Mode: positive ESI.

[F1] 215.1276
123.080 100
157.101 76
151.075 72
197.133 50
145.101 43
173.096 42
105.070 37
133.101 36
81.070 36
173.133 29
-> Ion C11H19O4+, likely [M+H]+ of C11H18O4; structure open. It comes off at 183 s.
Peak assignments: m/z 81.070 C6H9+ | m/z 105.070 C8H9+ | m/z 123.080 C8H11O+ (C3H8O3 lost) | m/z 133.101 C10H13+ (CH6O4 lost) | m/z 151.075 C9H11O2+ (C2H8O2 lost)

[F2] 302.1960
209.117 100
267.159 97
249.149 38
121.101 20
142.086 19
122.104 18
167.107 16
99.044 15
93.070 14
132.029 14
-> Ion C15H28NO5+, likely [M+NH4]+ of C15H24O5; structure open. It comes off at 184 s.
Peak assignments: m/z 93.070 C7H9+ | m/z 99.044 C5H7O2+ | m/z 121.101 C9H13+ | m/z 167.107 C10H15O2+ | m/z 209.117 C12H17O3+ (C3H11NO2 lost) | m/z 249.149 C15H21O3+ (2 H2O + NH3 lost) | m/z 267.159 C15H23O4+ (H2O + NH3 lost)

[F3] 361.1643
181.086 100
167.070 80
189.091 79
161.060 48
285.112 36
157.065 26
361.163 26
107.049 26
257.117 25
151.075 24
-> The ion is C20H25O6+. It comes off at 184 s.
Peak assignments: m/z 107.049 C7H7O+ | m/z 151.075 C9H11O2+ | m/z 157.065 C11H9O+ | m/z 161.060 C10H9O2+ | m/z 167.070 C9H11O3+ | m/z 181.086 C10H13O3+ | m/z 189.091 C12H13O2+ | m/z 257.117 C16H17O3+ | m/z 285.112 C17H17O4+ (C3H8O2 lost) | m/z 361.163 C20H25O6+ (precursor)

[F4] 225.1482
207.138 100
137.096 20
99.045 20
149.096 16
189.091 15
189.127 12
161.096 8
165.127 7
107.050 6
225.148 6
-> Ion C13H21O3+, likely [M+H]+ of C13H20O3; structure open. It comes off at 185 s.
Peak assignments: m/z 137.096 C9H13O+ (C4H8O2 lost) | m/z 149.096 C10H13O+ (C3H8O2 lost) | m/z 161.096 C11H13O+ (C2H8O2 lost) | m/z 165.127 C11H17O+ (C2H4O2 lost) | m/z 189.127 C13H17O+ (2 H2O lost) | m/z 207.138 C13H19O2+ (H2O lost) | m/z 225.148 C13H21O3+ (precursor)

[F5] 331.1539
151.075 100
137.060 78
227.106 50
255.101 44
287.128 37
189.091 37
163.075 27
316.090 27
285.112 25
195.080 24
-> The ion is C19H23O5+. It comes off at 186 s.
Peak assignments: m/z 137.060 C8H9O2+ | m/z 151.075 C9H11O2+ | m/z 163.075 C10H11O2+ | m/z 189.091 C12H13O2+ | m/z 195.080 C14H11O+ | m/z 227.106 C15H15O2+ | m/z 255.101 C16H15O3+ (C3H8O2 lost) | m/z 285.112 C17H17O4+ (C2H6O lost) | m/z 287.128 C17H19O4+ (C2H4O lost)

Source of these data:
Study organism: Homo sapiens
MS platform: Q Exactive
Sample: setting: house; material: surface swab; extract: ethanol
Dataset: Homechem LCMS data
Accession: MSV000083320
